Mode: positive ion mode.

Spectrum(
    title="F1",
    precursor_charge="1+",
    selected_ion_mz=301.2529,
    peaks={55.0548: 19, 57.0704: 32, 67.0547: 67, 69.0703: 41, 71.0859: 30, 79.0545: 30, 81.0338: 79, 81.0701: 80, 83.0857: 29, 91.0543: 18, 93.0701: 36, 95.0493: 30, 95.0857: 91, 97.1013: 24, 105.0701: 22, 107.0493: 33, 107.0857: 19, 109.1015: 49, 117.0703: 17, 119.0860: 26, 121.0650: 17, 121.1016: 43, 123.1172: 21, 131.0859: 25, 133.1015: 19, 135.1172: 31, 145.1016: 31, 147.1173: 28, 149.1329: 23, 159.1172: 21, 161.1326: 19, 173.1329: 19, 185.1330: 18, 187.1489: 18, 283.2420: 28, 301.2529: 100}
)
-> The ion is C21H33O+. Confidence 0.96. RT 6.0 min.
Peak formulas, by exact mass: m/z 55.0548 C4H7+ | m/z 57.0704 C4H9+ | m/z 67.0547 C5H7+ | m/z 69.0703 C5H9+ | m/z 71.0859 C5H11+ | m/z 79.0545 C6H7+ | m/z 81.0338 C5H5O+ | m/z 81.0701 C6H9+ | m/z 83.0857 C6H11+ | m/z 91.0543 C7H7+ | m/z 93.0701 C7H9+ | m/z 95.0493 C6H7O+ | m/z 95.0857 C7H11+ | m/z 97.1013 C7H13+ | m/z 105.0701 C8H9+ (loss of C13H24O) | m/z 107.0493 C7H7O+ (loss of C14H26) | m/z 107.0857 C8H11+ (loss of C13H22O) | m/z 109.1015 C8H13+ (loss of C13H20O) | m/z 117.0703 C9H9+ (loss of C12H24O) | m/z 119.0860 C9H11+ (loss of C12H22O) | m/z 121.0650 C8H9O+ (loss of C13H24) | m/z 121.1016 C9H13+ (loss of C12H20O) | m/z 123.1172 C9H15+ (loss of C12H18O) | m/z 131.0859 C10H11+ (loss of C11H22O) | m/z 133.1015 C10H13+ (loss of C11H20O) | m/z 135.1172 C10H15+ (loss of C11H18O) | m/z 145.1016 C11H13+ (loss of C10H20O) | m/z 147.1173 C11H15+ (loss of C10H18O) | m/z 149.1329 C11H17+ (loss of C10H16O) | m/z 159.1172 C12H15+ (loss of C9H18O) | m/z 161.1326 C12H17+ (loss of C9H16O) | m/z 173.1329 C13H17+ (loss of C8H16O) | m/z 185.1330 C14H17+ (loss of C7H16O) | m/z 187.1489 C14H19+ (loss of C7H14O) | m/z 283.2420 C21H31+ (loss of H2O) | m/z 301.2529 C21H33O+ precursor

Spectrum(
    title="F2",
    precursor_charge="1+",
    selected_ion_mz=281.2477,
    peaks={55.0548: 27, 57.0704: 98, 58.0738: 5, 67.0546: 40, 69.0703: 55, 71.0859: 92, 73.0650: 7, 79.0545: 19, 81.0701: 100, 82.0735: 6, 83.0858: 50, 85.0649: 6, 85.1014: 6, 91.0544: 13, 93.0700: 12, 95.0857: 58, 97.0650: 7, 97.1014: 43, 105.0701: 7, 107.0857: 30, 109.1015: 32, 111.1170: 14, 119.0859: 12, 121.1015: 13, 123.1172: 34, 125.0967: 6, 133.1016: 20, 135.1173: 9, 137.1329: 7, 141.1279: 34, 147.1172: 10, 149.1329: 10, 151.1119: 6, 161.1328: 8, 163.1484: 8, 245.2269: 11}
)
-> The ion is C18H33O2+. Confidence 1.00. RT 6.1 min.
Peak formulas, by exact mass: m/z 55.0548 C4H7+ | m/z 57.0704 C4H9+ | m/z 67.0546 C5H7+ | m/z 69.0703 C5H9+ | m/z 71.0859 C5H11+ | m/z 73.0650 C4H9O+ | m/z 79.0545 C6H7+ | m/z 81.0701 C6H9+ | m/z 83.0858 C6H11+ (loss of C12H22O2) | m/z 85.0649 C5H9O+ (loss of C13H24O) | m/z 85.1014 C6H13+ (loss of C12H20O2) | m/z 91.0544 C7H7+ (loss of C11H26O2) | m/z 93.0700 C7H9+ (loss of C11H24O2) | m/z 95.0857 C7H11+ (loss of C11H22O2) | m/z 97.0650 C6H9O+ (loss of C12H24O) | m/z 97.1014 C7H13+ (loss of C11H20O2) | m/z 105.0701 C8H9+ (loss of C10H24O2) | m/z 107.0857 C8H11+ (loss of C10H22O2) | m/z 109.1015 C8H13+ (loss of C10H20O2) | m/z 111.1170 C8H15+ (loss of C10H18O2) | m/z 119.0859 C9H11+ (loss of C9H22O2) | m/z 121.1015 C9H13+ (loss of C9H20O2) | m/z 123.1172 C9H15+ (loss of C9H18O2) | m/z 125.0967 C8H13O+ (loss of C10H20O) | m/z 133.1016 C10H13+ (loss of C8H20O2) | m/z 135.1173 C10H15+ (loss of C8H18O2) | m/z 137.1329 C10H17+ (loss of C8H16O2) | m/z 141.1279 C9H17O+ (loss of C9H16O) | m/z 147.1172 C11H15+ (loss of C7H18O2) | m/z 149.1329 C11H17+ (loss of C7H16O2) | m/z 151.1119 C10H15O+ (loss of C8H18O) | m/z 163.1484 C12H19+ (loss of C6H14O2) | m/z 245.2269 C18H29+ (loss of 2 H2O)

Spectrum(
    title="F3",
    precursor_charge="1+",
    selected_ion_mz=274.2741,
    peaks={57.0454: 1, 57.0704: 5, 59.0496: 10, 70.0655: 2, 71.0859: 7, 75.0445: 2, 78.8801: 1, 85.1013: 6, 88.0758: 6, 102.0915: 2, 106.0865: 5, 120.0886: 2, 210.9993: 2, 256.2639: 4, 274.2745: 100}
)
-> The ion is C16H36NO2+. Confidence 1.00. RT 6.1 min.
Peak formulas, by exact mass: m/z 57.0704 C4H9+ | m/z 59.0496 C3H7O+ | m/z 70.0655 C4H8N+ | m/z 71.0859 C5H11+ | m/z 75.0445 C3H7O2+ (loss of C13H29N) | m/z 85.1013 C6H13+ (loss of C10H23NO2) | m/z 88.0758 C4H10NO+ (loss of C12H26O) | m/z 102.0915 C5H12NO+ (loss of C11H24O) | m/z 106.0865 C4H12NO2+ (loss of C12H24) | m/z 256.2639 C16H34NO+ (loss of H2O) | m/z 274.2745 C16H36NO2+ precursor

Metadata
Species: Homo sapiens
Acquired on: Q Exactive
Preparation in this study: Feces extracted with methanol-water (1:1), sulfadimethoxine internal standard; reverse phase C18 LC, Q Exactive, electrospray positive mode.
Extract: methanol-water (1:1)
Material form: aqueous
Material: feces
Method: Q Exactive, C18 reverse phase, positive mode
Treatment: omnivore diet
Title: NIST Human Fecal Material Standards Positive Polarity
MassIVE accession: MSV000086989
